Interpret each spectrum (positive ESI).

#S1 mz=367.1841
low, <10%: [57.0552; 72.0810 [C4H10N+]; 74.0969 [C4H12N+]; 86.0968 [C5H12N+]; 94.0626 [C4H9NNa+]; 117.8687; 137.0218 [C5H6NaO3+]; 158.0599; 192.0015; 219.2755; 236.0903 [C10H15NNaO4+]; 254.0681; 303.3224]
mid, 10-30%: [140.0682 [C5H11NNaO2+]; 154.0834 [C6H13NNaO2+]; 155.0316 [C5H8NaO4+]]
high, 30-70%: [253.1521 [C11H22N2NaO3+]; 254.0996 [C10H17NNaO5+]; 268.1156 [C11H19NNaO5+ (C5H9NO lost)]]
top, >70%: [367.1839 [C16H28N2NaO6+ (precursor)]]
Ion C16H28N2NaO6+, likely [M+Na]+ of C16H28N2O6; structure open. Class: Carboxylic acids and derivatives. Retention 158 s.
Candidates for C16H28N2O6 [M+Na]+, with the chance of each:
- CC(C)CC(NC(=O)CCCC(=O)O)C(=O)NC(C(=O)O)C(C)C (in silico): 0.07
- CC(C)CC(NC(=O)C(NC(=O)CCCC(=O)O)C(C)C)C(=O)O (in silico): 0.03
- something else: 0.90

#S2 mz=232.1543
low, <10%: [55.0549; 69.0705 [C5H9+]; 86.0970; 186.0911]
mid, 10-30%: [118.0865 [C5H12NO2+]; 186.1488 [C10H20NO2+ (CH2O2 lost)]]
top, >70%: [72.0814 [C4H10N+]]
The ion is C11H22NO4+. Class: Carboxylic acids and derivatives. Retention 159 s.

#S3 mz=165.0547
low, <10%: [55.0184 [C3H3O+]; 67.0547 [C5H7+ (C4H2O3 lost)]; 69.0339 [C4H5O+ (C5H4O2 lost)]; 79.0545 [C6H7+ (C3H2O3 lost)]; 82.9420; 85.0288 [C4H5O2+ (C5H4O lost)]; 95.0859; 103.0538 [C8H7+ (CH2O3 lost)]; 109.1015; 118.9632; 119.0857; 125.0230]
mid, 10-30%: [93.0701 [C7H9+ (C2O3 lost)]; 95.0496 [C6H7O+ (C3H2O2 lost)]; 120.0571; 123.0437 [C7H7O2+ (C2H2O lost)]; 137.0598 [C8H9O2+ (CO lost)]; 141.9787; 147.0443 [C9H7O2+ (H2O lost)]; 165.0551 [C9H9O3+ (precursor)]]
high, 30-70%: [81.0704 [C6H9+ (C3O3 lost)]; 91.0547 [C7H7+ (C2H2O3 lost)]; 109.0651 [C7H9O+ (C2O2 lost)]]
top, >70%: [119.0493 [C8H7O+ (CH2O2 lost)]]
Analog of 2-(hydroxymethyl)benzoic acid (O=C(O)c1ccccc1CO); mass difference +12.0000, +C. Ion C9H9O3+, neutral C9H8O3. The link is tentative. Retention 159 s.

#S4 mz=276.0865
low, <10%: [55.0186 [C3H3O+]; 100.0399 [C4H6NO2+]; 107.0491 [C7H7O+]; 118.0649 [C8H8N+]; 157.0650 [C11H9O+]; 186.0918 [C12H12NO+ (C2H2O4 lost)]; 188.0724; 202.0662; 216.1005; 234.1111; 240.0655 [C14H10NO3+ (2 H2O lost)]; 258.0761 [C14H12NO4+ (H2O lost)]; 258.1100]
mid, 10-30%: [91.0545 [C7H7+]; 103.0544 [C8H7+]; 130.0650 [C9H8N+]; 131.0489 [C9H7O+]; 146.0596 [C9H8NO+]; 156.0809 [C11H10N+]; 162.0915 [C10H12NO+]; 174.0916 [C11H12NO+]; 184.0763 [C12H10NO+ (C2H4O4 lost)]; 224.9229; 230.0809 [C13H12NO3+ (CH2O2 lost)]; 230.1181; 276.0874 [C14H14NO5+ (precursor)]]
high, 30-70%: [120.0810 [C8H10N+]]
top, >70%: [202.0863 [C12H12NO2+ (C2H2O3 lost)]]
The ion is C14H14NO5+. Class: Carboxylic acids and derivatives. Retention 160 s.

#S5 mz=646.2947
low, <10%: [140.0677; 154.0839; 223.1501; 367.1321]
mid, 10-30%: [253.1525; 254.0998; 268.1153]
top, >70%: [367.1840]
Unassigned. Retention 165 s.

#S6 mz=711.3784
low, <10%: [140.0684 [C5H11NNaO2+]; 154.0840 [C6H13NNaO2+]; 155.0320; 220.8256]
mid, 10-30%: [253.1523 [C11H22N2NaO3+]; 254.0997; 268.1151 [C8H18N3O7+]]
top, >70%: [367.1837 [C13H27N4O8+]]
Ion C32H56N4NaO12+, likely [2M+Na]+ of C16H28N2O6; structure open. Class: Carboxylic acids and derivatives. Another ion of the same compound would help confirm this. Retention 166 s.

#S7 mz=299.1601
low, <10%: [69.0706 [C5H9+]; 112.0760 [C6H10NO+]; 253.1542]
mid, 10-30%: [70.0658 [C4H8N+]; 86.0970 [C5H12N+]; 156.1021 [C8H14NO2+]; 168.0656 [C8H10NO3+]]
high, 30-70%: [116.0709 [C5H10NO2+]]
top, >70%: [140.0706 [C7H10NO2+]]
Ion C14H23N2O5+, likely [M+H]+ of C14H22N2O5; structure open. Class: Carboxylic acids and derivatives. Retention 168 s.
Candidates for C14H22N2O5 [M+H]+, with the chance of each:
- CCC(C)C(NC(=O)C1CO1)C(=O)N1CCCC1C(=O)O: 0.12
- CCC(C)C(NC(=O)C(C)=O)C(=O)N1CCCC1C(=O)O (in silico): 0.08
- something else: 0.80

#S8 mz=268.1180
low, <10%: [99.0447 [C5H7O2+]; 126.0551 [C6H8NO2+]; 162.0910 [C10H12NO+]; 164.0705 [C9H10NO2+]; 176.0699; 194.0820 [C10H12NO3+ (C3H6O2 lost)]; 194.1358; 200.0691; 206.1174 [C12H16NO2+ (CH2O3 lost)]; 208.0968 [C11H14NO3+ (C2H4O2 lost)]; 240.1224; 250.0802]
mid, 10-30%: [86.0969 [C5H12N+]; 127.0389 [C6H7O3+]; 138.0550 [C7H8NO2+]; 152.0706 [C8H10NO2+]; 168.0653 [C8H10NO3+]; 180.0661 [C9H10NO3+ (C4H8O2 lost)]; 232.0965 [C13H14NO3+ (2 H2O lost)]; 268.1192 [C13H18NO5+ (precursor)]]
high, 30-70%: [69.0705 [C5H9+]; 140.0704 [C7H10NO2+]; 154.0496 [C7H8NO3+]; 176.1070 [C11H14NO+ (C2H4O4 lost)]; 194.1180 [C11H16NO2+ (C2H2O3 lost)]; 204.1020 [C12H14NO2+ (CH2O2 + H2O lost)]; 222.1121 [C12H16NO3+ (CH2O2 lost)]]
top, >70%: [250.1073 [C13H16NO4+ (H2O lost)]]
The ion is C13H18NO5+. Possibly formed in the source. Retention 169 s.

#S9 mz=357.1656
low, <10%: [84.0450; 87.1002; 101.0238; 120.0813 [C8H10N+]; 126.0552 [C6H8NO2+]; 132.1019 [C6H14NO2+]; 136.0758; 140.0704; 154.0498 [C7H8NO3+]; 166.0866 [C9H12NO2+]; 168.1022; 170.0812 [C8H12NO3+]; 196.0974 [C10H14NO3+]; 198.1309; 210.1122 [C11H16NO3+]; 214.1077 [C10H16NO4+]; 222.1120; 311.1627; 329.1712]
mid, 10-30%: [69.0706 [C5H9+]; 70.0658 [C4H8N+]]
high, 30-70%: [86.0970 [C5H12N+]; 116.0709 [C5H10NO2+]]
top, >70%: [114.0552 [C5H8NO2+]; 182.1176 [C10H16NO2+]]
Ion C16H25N2O7+, likely [M+H]+ of C16H24N2O7; structure open. Class: Carboxylic acids and derivatives. Retention 170 s.

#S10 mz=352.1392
low, <10%: [74.0970 [C4H12N+]; 74.9468; 86.0965; 95.0495 [C6H7O+]; 121.0649 [C8H9O+]; 131.0496 [C9H7O+]; 136.0400; 141.0549 [C7H9O3+]; 169.0489; 187.0599 [C8H11O5+]; 208.0962; 217.1042; 224.2833; 235.1155; 306.1329; 316.1157; 322.1061]
mid, 10-30%: [69.0704 [C5H9+]; 97.0653 [C6H9O+]; 123.0439 [C7H7O2+]; 166.0857 [C9H12NO2+]; 270.1115; 288.1232 [C16H18NO4+ (CH2O2 + H2O lost)]]
high, 30-70%: [242.1170]
top, >70%: [120.0810 [C8H10N+]]
Ion C17H22NO7+, likely [M+H]+ of C17H21NO7; structure open. Class: Carboxylic acids and derivatives. Retention 170 s.

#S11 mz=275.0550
low, <10%: [69.0341 [C4H5O+]; 92.0534; 117.0705; 129.0696 [C10H9+]; 134.0371; 145.0643 [C10H9O+]; 157.0643 [C11H9O+]; 161.0236 [C9H5O3+]; 173.0592 [C11H9O2+]; 183.0454 [C12H7O2+ (C2H4O4 lost)]; 185.0595 [C12H9O2+ (C2H2O4 lost)]; 199.0371; 201.0736]
mid, 10-30%: [79.0185 [C5H3O+]; 179.0340 [C9H7O4+ (C5H4O2 lost)]; 205.0497 [C11H9O4+ (C3H2O2 lost)]; 229.0496 [C13H9O4+ (CH2O2 lost)]]
high, 30-70%: [97.0288 [C5H5O2+]]
top, >70%: [275.0548 [C14H11O6+ (precursor)]]
The ion is C14H11O6+. Retention 171 s.

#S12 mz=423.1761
low, <10%: [69.0705 [C5H9+]; 74.0970 [C4H12N+]; 91.0545 [C7H7+]; 100.0394 [C4H6NO2+]; 103.1406; 119.0489 [C8H7O+]; 123.0438 [C7H7O2+]; 161.9820; 168.1013; 413.7876]
mid, 10-30%: [86.0965 [C5H12N+]; 128.0338 [C5H6NO3+]; 196.0968 [C10H14NO3+]; 214.1070 [C10H16NO4+]]
high, 30-70%: [165.0544 [C9H9O3+]; 182.0810 [C9H12NO3+]]
top, >70%: [136.0758 [C8H10NO+]]
Ion C20H27N2O8+, likely [M+H]+ of C20H26N2O8; structure open. Class: Carboxylic acids and derivatives. Retention 172 s.

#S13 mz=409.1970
low, <10%: [87.0445; 119.0496 [C8H7O+]; 132.1013; 165.0545 [C9H9O3+]; 182.0819 [C9H12NO3+]; 182.1174 [C10H16NO2+]; 224.2421; 228.1223; 278.1013]
mid, 10-30%: [114.0553 [C5H8NO2+]; 115.0393 [C5H7O3+]; 200.1285 [C10H18NO3+]; 232.0966 [C13H14NO3+]; 250.1076 [C13H16NO4+]]
high, 30-70%: [86.0969 [C5H12N+]]
top, >70%: [136.0757 [C8H10NO+]]
Ion C20H29N2O7+, likely [M+H]+ of C20H28N2O7; structure open. Class: Carboxylic acids and derivatives. Retention 173 s.

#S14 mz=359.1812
low, <10%: [69.0706; 101.0238 [C4H5O3+]; 115.0393 [C5H7O3+]; 118.0866 [C5H12NO2+]; 196.0967; 200.0909; 221.9159; 299.1035]
mid, 10-30%: [72.0814 [C4H10N+]; 132.1021 [C6H14NO2+]; 154.0862 [C8H12NO2+]; 182.0808 [C9H12NO3+]; 200.1278 [C10H18NO3+]; 327.0959]
top, >70%: [86.0970 [C5H12N+]]
Ion C16H27N2O7+, likely [M+H]+ of C16H26N2O7; structure open. Class: Carboxylic acids and derivatives. Retention 176 s.

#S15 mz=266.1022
low, <10%: [73.0155; 160.0761 [C10H10NO+]; 206.0852; 207.0866; 220.0734; 230.0809 [C13H12NO3+ (2 H2O lost)]; 234.7653]
mid, 10-30%: [202.0865 [C12H12NO2+ (CH2O2 + H2O lost)]]
high, 30-70%: [178.0865 [C10H12NO2+ (C3H4O3 lost)]; 192.0657 [C10H10NO3+ (C3H6O2 lost)]; 266.1021 [C13H16NO5+ (precursor)]]
top, >70%: [220.0968 [C12H14NO3+ (CH2O2 lost)]; 248.0919 [C13H14NO4+ (H2O lost)]]
Ion C13H16NO5+, likely [M+H]+ of C13H15NO5; structure open. Retention 176 s.

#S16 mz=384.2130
low, <10%: [55.0548 [C4H7+]; 74.0969 [C4H12N+]; 98.0607 [C5H8NO+]; 148.1519; 153.0004; 242.9571; 256.0967 [C15H14NO3+]; 270.1117]
mid, 10-30%: [118.0865 [C5H12NO2+]; 132.1018 [C6H14NO2+]; 144.0656 [C6H10NO3+]; 228.1017]
high, 30-70%: [126.0551 [C6H8NO2+]; 154.0497 [C7H8NO3+]; 182.0973 [C13H12N+]; 225.1239 [C11H17N2O3+]; 239.1386]
top, >70%: [72.0814 [C4H10N+]; 86.0970 [C5H12N+]]
The ion is C18H30N3O6+. Retention 177 s.

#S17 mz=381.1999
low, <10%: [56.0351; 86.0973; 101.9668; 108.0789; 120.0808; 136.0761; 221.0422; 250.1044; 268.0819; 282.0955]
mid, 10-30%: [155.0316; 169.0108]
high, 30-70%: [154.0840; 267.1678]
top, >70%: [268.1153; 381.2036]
No annotation. Retention 177 s.

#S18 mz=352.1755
low, <10%: [97.1018 [C7H13+]; 119.0491 [C8H7O+]; 125.0960 [C8H13O+]; 144.0802; 180.1016 [C10H14NO2+]; 188.0704 [C11H10NO2+]; 226.1066; 288.1246; 306.1331]
mid, 10-30%: [165.0545 [C9H9O3+]; 182.0810 [C9H12NO3+]; 288.1585]
top, >70%: [136.0757 [C8H10NO+]]
Ion C18H26NO6+, likely [M+H]+ of C18H25NO6; structure open. Class: Carboxylic acids and derivatives. Retention 178 s.
Candidates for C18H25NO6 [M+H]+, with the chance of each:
- O=C(O)CCCCCCCC(=O)NC(Cc1ccc(O)cc1)C(=O)O (in silico): 0.22
- something else: 0.78

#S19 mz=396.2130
low, <10%: [74.0971 [C4H12N+]; 112.0764 [C6H10NO+]; 198.0561 [C12H8NO2+]; 205.1343 [C12H17N2O+]; 216.0630; 217.0611; 219.1125 [C12H15N2O2+]; 233.1289 [C13H17N2O2+]; 341.0088; 378.1376]
mid, 10-30%: [70.0658 [C4H8N+]; 86.0970 [C5H12N+]; 168.0650 [C8H10NO3+]; 253.1538]
high, 30-70%: [140.0708 [C7H10NO2+]]
top, >70%: [116.0709 [C5H10NO2+]]
Ion C19H30N3O6+, likely [M+H]+ of C19H29N3O6; structure open. Class: Polypeptides. Retention 180 s.

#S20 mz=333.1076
low, <10%: [107.0479; 168.0659 [C8H10NO3+]; 170.0593; 198.0916 [C13H12NO+]; 303.3419; 315.0956]
mid, 10-30%: [101.0237 [C4H5O3+]; 146.0599 [C9H8NO+]; 159.0920 [C10H11N2+]; 190.0857; 241.0972 [C14H13N2O2+ (C2H4O4 lost)]; 251.0807]
high, 30-70%: [120.0809 [C8H10N+]; 140.0708 [C7H10NO2+]; 188.0712 [C11H10NO2+]; 223.0872 [C14H11N2O+]; 269.0927 [C15H13N2O3+ (CH2O2 + H2O lost)]; 287.1035 [C15H15N2O4+ (CH2O2 lost)]]
top, >70%: [70.0658 [C4H8N+]; 116.0710 [C5H10NO2+]; 130.0651 [C9H8N+]]
Ion C16H17N2O6+, likely [M+H]+ of C16H16N2O6; structure open. Class: Carboxylic acids and derivatives. Retention 181 s.
Candidates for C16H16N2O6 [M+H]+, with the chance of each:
- O=C(O)CCC(=O)C(=O)NC(Cc1c[nH]c2ccccc12)C(=O)O (in silico): 0.16
- something else: 0.84

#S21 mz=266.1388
low, <10%: [55.0549 [C4H7+]; 120.0809; 121.0647 [C8H9O+]; 130.0651; 224.1070]
mid, 10-30%: [118.0863 [C5H12NO2+]; 220.1333 [C13H18NO2+ (CH2O2 lost)]]
top, >70%: [72.0814 [C4H10N+]]
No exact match. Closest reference: 3-hydroxypropionyl valine, CC(C)C(NC(=O)CCO)C(=O)O ([M+H]+ 190.1074), shifted by +76.0313 (+C6H4). Ion C14H20NO4+, neutral C14H19NO4. The link is tentative. Retention 181 s.

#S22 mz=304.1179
low, <10%: [60.0451 [C2H6NO+]; 103.0543 [C8H7+]; 105.0699 [C8H9+]; 124.0761 [C7H10NO+]; 139.0384 [C7H7O3+]; 157.0494 [C7H9O4+]; 170.0954; 173.0596 [C11H9O2+]; 196.0760 [C13H10NO+]; 202.0863 [C12H12NO2+]; 212.1073 [C14H14NO+ (C2H4O4 lost)]; 216.0988; 258.0822; 286.0704; 286.1395]
mid, 10-30%: [91.0545 [C7H7+]; 95.0499 [C6H7O+]; 97.0287 [C5H5O2+]; 111.0443 [C6H7O2+]; 121.0649 [C8H9O+]; 198.0909 [C13H12NO+]; 230.1167; 232.0609 [C12H10NO4+ (C4H8O lost)]; 240.1021 [C15H14NO2+ (CH2O2 + H2O lost)]; 286.1066; 304.1172 [C16H18NO5+ (precursor)]]
top, >70%: [120.0811 [C8H10N+]; 258.1124 [C15H16NO3+ (CH2O2 lost)]]
The ion is C16H18NO5+. Class: Carboxylic acids and derivatives. Retention 181 s.

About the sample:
The study covers: Botrytis cinerea, Bacillus subtilis
Acquired on: Q Exactive HF
Study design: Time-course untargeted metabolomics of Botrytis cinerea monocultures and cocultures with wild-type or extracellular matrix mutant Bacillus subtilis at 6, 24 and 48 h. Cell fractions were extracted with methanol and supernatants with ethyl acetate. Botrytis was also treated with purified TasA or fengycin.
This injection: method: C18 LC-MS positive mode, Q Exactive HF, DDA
Study: Botrytis-Bacillus - Interaction
Keywords: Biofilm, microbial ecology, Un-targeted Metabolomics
